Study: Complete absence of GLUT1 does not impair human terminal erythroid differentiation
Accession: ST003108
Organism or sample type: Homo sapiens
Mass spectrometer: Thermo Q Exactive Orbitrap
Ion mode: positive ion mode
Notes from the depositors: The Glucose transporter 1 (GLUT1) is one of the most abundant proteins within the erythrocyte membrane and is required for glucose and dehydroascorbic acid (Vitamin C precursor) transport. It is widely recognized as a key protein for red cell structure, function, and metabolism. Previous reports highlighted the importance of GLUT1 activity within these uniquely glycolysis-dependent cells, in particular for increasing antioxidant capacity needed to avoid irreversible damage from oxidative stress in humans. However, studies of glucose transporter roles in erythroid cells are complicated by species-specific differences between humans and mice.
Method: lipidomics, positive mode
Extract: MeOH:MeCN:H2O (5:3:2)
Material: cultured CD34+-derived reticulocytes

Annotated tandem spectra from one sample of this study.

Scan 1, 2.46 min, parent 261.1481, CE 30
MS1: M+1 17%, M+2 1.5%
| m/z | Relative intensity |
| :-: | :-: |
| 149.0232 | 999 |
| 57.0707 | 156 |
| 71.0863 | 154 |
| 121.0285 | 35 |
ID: Ion formula C16H21O3+; adduct and structure open. (p = 1.00).
Assigned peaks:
- 57.0707: C4H9+
- 71.0863: C5H11+
- 149.0232: C8H5O3+

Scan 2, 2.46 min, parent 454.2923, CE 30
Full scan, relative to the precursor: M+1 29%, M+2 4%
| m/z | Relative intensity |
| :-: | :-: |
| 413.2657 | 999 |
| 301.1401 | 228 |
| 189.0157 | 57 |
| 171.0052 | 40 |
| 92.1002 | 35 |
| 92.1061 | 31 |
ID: Ion formula C26H41NNaO4+; adduct and structure open. Another ion of the same compound would help confirm this. (p = 0.92).
Assigned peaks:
- 189.0157: C8H6NaO4+
- 413.2657: C24H38NaO4+ loss of C2H3N

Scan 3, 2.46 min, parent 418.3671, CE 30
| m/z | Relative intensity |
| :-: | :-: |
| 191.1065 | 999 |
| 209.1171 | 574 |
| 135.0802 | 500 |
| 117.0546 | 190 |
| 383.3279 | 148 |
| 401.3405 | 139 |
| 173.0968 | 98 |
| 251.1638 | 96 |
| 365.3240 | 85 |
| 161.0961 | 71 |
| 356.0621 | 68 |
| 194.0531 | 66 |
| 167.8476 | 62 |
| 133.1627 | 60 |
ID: Ion formula C27H48NO2+; adduct and structure open. Another ion of the same compound would help confirm this. (p = 0.97).
Assigned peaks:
- 135.0802: C9H11O+
- 161.0961: C11H13O+
- 173.0968: C12H13O+
- 191.1065: C12H15O2+

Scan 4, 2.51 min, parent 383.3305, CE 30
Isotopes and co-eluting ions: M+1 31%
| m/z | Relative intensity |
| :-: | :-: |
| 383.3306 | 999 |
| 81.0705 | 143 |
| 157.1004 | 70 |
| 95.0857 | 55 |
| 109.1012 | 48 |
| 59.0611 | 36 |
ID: Ion formula C27H43O+; adduct and structure open. (p = 0.99).
Chance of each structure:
- 3,5-cholestadien-7-one, CC(C)CCCC(C)C1CCC2C3C(=O)C=C4C=CCCC4(C)C3CCC12C as [M+H]+ 0.37
- 7-Oxocholesterol, CC(C)CCCC(C)C1CCC2C3C(=O)C=C4CC(O)CCC4(C)C3CCC12C as [M+H-H2O]+ 0.14
- CC(C)CCCC(C)C1CCC2C3C(C=O)=C4C=CCCC4(C)C3CCC12C as [M+H]+ 0.06
- CC(C)CCCC(C)C1CCC2C3=CC=C4CC(=O)CCC4(C)C3CCC21C as [M+H]+ 0.03
- not listed 0.40
Assigned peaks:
- 81.0705: C6H9+
- 95.0857: C7H11+
- 109.1012: C8H13+
- 383.3306: C27H43O+ (precursor)

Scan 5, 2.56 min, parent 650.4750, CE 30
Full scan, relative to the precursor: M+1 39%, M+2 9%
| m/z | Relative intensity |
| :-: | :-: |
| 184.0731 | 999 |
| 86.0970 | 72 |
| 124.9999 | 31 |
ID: Ion formula C34H69NO8P+; adduct and structure open. (p = 1.00).
Assigned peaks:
- 86.0970: C5H12N+
- 184.0731: C5H15NO4P+

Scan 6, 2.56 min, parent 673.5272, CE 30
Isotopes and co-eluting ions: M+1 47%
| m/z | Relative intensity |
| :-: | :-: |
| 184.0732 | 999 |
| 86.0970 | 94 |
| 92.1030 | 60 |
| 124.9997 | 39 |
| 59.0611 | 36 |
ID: Ion C37H74N2O6P+, likely [M+H]+ of C37H73N2O6P; structure open. Class: Sphingolipids. (p = 0.99).
Assigned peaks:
- 86.0970: C5H12N+
- 184.0732: C5H15NO4P+

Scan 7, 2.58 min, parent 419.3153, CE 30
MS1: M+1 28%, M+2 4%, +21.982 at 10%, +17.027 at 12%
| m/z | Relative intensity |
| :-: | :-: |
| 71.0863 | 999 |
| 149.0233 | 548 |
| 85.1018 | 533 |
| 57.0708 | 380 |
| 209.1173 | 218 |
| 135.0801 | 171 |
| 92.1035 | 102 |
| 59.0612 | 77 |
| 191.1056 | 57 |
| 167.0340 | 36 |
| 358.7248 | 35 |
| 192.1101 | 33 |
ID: C26H43O4+ fits the precursor and fragments; [M+H]+ of C26H42O4. Structure not assigned.
Assigned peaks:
- 57.0708: C4H9+
- 71.0863: C5H11+
- 85.1018: C6H13+
- 135.0801: C9H11O+
- 149.0233: C8H5O3+
- 209.1173: C12H17O3+

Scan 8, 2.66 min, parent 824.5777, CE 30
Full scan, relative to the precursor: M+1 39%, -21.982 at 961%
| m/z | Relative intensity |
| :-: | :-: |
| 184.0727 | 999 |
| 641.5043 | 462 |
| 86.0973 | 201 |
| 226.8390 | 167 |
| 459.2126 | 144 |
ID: Ion formula C44H84NNaO9P+; adduct and structure open. Another ion of the same compound would help confirm this. (p = 0.98).
Assigned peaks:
- 86.0973: C5H12N+
- 184.0727: C9H12O4+•
- 459.2126: C20H37NaO8P+
- 641.5043: C39H71NaO3P+

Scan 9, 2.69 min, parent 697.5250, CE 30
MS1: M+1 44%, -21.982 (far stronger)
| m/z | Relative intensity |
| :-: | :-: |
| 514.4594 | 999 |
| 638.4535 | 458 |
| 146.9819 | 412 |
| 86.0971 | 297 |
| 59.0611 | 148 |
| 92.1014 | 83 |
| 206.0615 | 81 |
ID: [M+Na]+ of SM 32:1;O2, C37H75N2O6P. (p = 0.96).
Assigned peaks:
- 59.0611: C2H7N2+
- 86.0971: C5H12N+
- 146.9819: C2H5NaO4P+
- 514.4594: C32H61NNaO2+
- 638.4535: C34H66NNaO6P+ loss of C3H9N

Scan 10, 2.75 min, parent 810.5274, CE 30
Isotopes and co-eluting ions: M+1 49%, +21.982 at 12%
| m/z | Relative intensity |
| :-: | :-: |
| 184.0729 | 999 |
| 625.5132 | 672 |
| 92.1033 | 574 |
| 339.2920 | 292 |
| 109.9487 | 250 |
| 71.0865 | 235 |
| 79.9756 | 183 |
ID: Ion formula C44H77NO10P+; adduct and structure open. (p = 0.99).
Assigned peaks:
- 71.0865: C5H11+
- 184.0729: C9H12O4+•
- 339.2920: C21H39O3+

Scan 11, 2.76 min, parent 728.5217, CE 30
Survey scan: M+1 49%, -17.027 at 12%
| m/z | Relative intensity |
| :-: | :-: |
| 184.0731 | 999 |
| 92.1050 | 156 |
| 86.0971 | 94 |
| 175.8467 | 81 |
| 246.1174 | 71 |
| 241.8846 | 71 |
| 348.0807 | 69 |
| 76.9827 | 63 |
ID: phosphatidylcholine; PC 32:3; C40H74NO8P; [M+H]+.
Assigned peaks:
- 86.0971: C5H12N+
- 184.0731: C5H15NO4P+

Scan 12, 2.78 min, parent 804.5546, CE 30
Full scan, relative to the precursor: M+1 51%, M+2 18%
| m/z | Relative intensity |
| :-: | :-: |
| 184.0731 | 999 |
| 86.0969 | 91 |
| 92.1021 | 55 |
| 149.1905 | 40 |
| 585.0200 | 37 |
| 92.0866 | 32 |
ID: PC 38:7, C46H78NO8P, [M+H]+; phosphatidylcholine by its class-specific fragments. Only the total of carbons and double bonds is known.
Assigned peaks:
- 86.0969: C5H12N+
- 184.0731: C5H15NO4P+

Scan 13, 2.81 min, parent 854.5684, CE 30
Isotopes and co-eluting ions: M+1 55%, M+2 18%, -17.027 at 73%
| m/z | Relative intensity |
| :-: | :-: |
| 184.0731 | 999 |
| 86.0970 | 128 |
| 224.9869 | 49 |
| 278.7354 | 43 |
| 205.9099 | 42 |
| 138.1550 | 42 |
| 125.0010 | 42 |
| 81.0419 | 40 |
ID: Fragments are those of a phosphatidylcholine. Mass fits PC 42:10, C50H80NO8P, as [M+H]+.
Assigned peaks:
- 86.0970: C5H12N+
- 125.0010: C2H6O4P+
- 184.0731: C5H15NO4P+

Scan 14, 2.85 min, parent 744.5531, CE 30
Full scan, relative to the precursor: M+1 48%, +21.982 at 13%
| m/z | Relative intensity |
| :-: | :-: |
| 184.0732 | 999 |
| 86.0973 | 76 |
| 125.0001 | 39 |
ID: Ion formula C41H79NO8P+; adduct and structure open. (p = 1.00).
Assigned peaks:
- 86.0973: C5H12N+
- 184.0732: C5H15NO4P+

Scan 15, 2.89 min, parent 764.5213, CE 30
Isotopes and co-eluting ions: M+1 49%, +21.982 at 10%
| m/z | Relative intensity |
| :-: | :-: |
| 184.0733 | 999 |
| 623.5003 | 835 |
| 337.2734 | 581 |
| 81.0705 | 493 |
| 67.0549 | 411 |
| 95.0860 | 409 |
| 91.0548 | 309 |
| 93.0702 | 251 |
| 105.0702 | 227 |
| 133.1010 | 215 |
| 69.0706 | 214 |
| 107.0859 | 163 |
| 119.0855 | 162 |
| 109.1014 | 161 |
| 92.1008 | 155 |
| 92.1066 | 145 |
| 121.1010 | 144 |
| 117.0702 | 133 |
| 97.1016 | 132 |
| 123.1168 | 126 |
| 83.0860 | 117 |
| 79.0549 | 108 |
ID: Ion formula C43H75NO8P+; adduct and structure open. Class: Glycerophospholipids. (p = 1.00).
Assigned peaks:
- 67.0549: C5H7+
- 69.0706: C5H9+
- 79.0549: C6H7+
- 81.0705: C6H9+
- 83.0860: C6H11+
- 91.0548: C7H7+
- 93.0702: C7H9+
- 95.0860: C7H11+
- 97.1016: C7H13+
- 105.0702: C8H9+
- 107.0859: C8H11+
- 109.1014: C8H13+
- 117.0702: C9H9+
- 119.0855: C9H11+
- 121.1010: C9H13+
- 123.1168: C9H15+
- 133.1010: C10H13+
- 184.0733: C5H15NO4P+
- 337.2734: C21H37O3+

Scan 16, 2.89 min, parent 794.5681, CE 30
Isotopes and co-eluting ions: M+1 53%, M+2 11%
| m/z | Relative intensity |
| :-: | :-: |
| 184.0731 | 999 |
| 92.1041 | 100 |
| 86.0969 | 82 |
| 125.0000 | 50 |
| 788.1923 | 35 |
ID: Ion formula C45H81NO8P+; adduct and structure open. Class: Glycerophospholipids. (p = 1.00).
Assigned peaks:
- 86.0969: C5H12N+
- 125.0000: C2H6O4P+
- 184.0731: C5H15NO4P+

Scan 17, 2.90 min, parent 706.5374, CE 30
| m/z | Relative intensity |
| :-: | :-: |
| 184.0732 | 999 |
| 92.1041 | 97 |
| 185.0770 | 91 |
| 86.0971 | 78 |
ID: Ion C38H77NO8P+, likely [M+H]+ of C38H76NO8P; structure open. (p = 0.96).
Assigned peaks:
- 86.0971: C5H12N+
- 184.0732: C5H15NO4P+

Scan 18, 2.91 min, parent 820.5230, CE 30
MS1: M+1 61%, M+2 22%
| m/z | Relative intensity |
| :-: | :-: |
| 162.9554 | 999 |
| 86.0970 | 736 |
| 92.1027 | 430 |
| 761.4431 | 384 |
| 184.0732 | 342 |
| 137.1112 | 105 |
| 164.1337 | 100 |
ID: Ion formula C42H81KNNaO8P+; adduct and structure open. Another ion of the same compound would help confirm this. (p = 0.93).
Assigned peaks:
- 86.0970: C5H12N+

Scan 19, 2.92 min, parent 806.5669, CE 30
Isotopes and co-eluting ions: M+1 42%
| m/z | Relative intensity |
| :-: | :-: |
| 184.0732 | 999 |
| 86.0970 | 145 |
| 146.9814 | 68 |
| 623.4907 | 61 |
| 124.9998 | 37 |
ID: [M+H]+ of PC 38:6, C46H80NO8P. (p = 0.97).
Assigned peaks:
- 86.0970: C5H12N+
- 184.0732: C5H15NO4P+

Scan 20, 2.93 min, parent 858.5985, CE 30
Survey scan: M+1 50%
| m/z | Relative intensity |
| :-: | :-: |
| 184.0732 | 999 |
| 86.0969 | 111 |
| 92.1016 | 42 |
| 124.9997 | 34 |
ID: Level 3: PC 42:8 | C50H84NO8P | [M+H]+. Only the total of carbons and double bonds is known.
Assigned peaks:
- 86.0969: C5H12N+
- 184.0732: C5H15NO4P+

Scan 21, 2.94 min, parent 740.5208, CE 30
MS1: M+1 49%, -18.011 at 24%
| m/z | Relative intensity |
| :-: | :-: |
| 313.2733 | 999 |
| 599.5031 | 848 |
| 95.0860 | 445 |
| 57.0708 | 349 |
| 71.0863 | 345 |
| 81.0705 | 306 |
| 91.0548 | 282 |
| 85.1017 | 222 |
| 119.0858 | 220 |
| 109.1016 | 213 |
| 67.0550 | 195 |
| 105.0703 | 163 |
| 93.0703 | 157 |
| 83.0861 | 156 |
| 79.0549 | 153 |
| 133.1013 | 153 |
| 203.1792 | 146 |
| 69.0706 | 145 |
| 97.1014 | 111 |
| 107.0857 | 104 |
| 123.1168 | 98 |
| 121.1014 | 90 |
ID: Ion formula C41H75NO8P+; adduct and structure open. (p = 1.00).
Assigned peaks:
- 57.0708: C4H9+
- 67.0550: C5H7+
- 69.0706: C5H9+
- 71.0863: C5H11+
- 79.0549: C6H7+
- 81.0705: C6H9+
- 83.0861: C6H11+
- 85.1017: C6H13+
- 91.0548: C7H7+
- 93.0703: C7H9+
- 95.0860: C7H11+
- 97.1014: C7H13+
- 105.0703: C8H9+
- 107.0857: C8H11+
- 109.1016: C8H13+
- 119.0858: C9H11+
- 121.1014: C9H13+
- 123.1168: C9H15+
- 133.1013: C10H13+
- 203.1792: C15H23+
- 313.2733: C19H37O3+
- 599.5031: C39H67O4+

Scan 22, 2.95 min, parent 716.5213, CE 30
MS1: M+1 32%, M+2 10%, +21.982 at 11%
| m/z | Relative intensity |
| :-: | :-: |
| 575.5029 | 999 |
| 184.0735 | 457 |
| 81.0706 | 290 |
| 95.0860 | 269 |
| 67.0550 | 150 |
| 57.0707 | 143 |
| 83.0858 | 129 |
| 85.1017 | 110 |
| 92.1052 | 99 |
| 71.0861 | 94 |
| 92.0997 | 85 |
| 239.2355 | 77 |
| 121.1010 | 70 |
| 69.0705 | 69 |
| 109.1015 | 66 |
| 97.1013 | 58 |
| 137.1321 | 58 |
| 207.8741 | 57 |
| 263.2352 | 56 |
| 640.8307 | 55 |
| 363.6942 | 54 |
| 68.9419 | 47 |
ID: Ion formula C39H75NO8P+; adduct and structure open. (p = 1.00).
Assigned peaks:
- 57.0707: C4H9+
- 67.0550: C5H7+
- 69.0705: C5H9+
- 71.0861: C5H11+
- 81.0706: C6H9+
- 83.0858: C6H11+
- 85.1017: C6H13+
- 95.0860: C7H11+
- 97.1013: C7H13+
- 109.1015: C8H13+
- 121.1010: C9H13+
- 137.1321: C10H17+
- 184.0735: C5H15NO4P+
- 575.5029: C37H67O4+

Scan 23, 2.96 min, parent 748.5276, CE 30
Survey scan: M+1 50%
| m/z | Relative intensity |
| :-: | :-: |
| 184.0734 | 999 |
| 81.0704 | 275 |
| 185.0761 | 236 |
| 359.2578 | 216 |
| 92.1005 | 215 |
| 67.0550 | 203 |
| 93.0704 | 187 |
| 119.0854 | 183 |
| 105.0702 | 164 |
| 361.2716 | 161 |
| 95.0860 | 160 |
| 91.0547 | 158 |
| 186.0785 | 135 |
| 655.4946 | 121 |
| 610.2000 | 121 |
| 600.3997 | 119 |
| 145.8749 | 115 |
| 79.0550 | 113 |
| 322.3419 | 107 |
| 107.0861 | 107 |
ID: Ion formula C43H75NO7P+; adduct and structure open. (p = 1.00).
Assigned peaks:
- 67.0550: C5H7+
- 79.0550: C6H7+
- 81.0704: C6H9+
- 91.0547: C7H7+
- 93.0704: C7H9+
- 95.0860: C7H11+
- 105.0702: C8H9+
- 107.0861: C8H11+
- 119.0854: C9H11+
- 184.0734: C5H15NO4P+
- 359.2578: C23H35O3+

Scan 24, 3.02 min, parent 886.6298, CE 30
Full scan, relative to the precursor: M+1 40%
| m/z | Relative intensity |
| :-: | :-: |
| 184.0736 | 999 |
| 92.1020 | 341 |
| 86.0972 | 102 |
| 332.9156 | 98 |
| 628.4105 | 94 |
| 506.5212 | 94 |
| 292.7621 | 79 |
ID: PC 44:8, C52H88NO8P, [M+H]+; phosphatidylcholine by its class-specific fragments. Sum composition; the individual chains are not resolved.
Assigned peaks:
- 86.0972: C5H12N+
- 184.0736: C5H15NO4P+

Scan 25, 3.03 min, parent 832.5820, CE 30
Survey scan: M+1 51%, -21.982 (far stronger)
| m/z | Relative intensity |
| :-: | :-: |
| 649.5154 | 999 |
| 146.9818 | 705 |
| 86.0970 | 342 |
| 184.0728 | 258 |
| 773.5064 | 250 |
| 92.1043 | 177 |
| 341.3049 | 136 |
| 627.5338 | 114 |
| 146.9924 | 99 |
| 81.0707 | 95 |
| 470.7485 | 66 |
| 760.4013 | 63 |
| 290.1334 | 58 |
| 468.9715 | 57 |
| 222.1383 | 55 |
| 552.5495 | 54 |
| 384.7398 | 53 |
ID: Ion C46H84NNaO8P+, likely [M+Na]+ of C46H84NO8P; structure open. Class: Glycerophospholipids. (p = 0.94).
Assigned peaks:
- 81.0707: C6H9+
- 86.0970: C5H12N+
- 146.9818: C2H5NaO4P+
- 184.0728: C9H12O4+•
- 341.3049: C21H41O3+
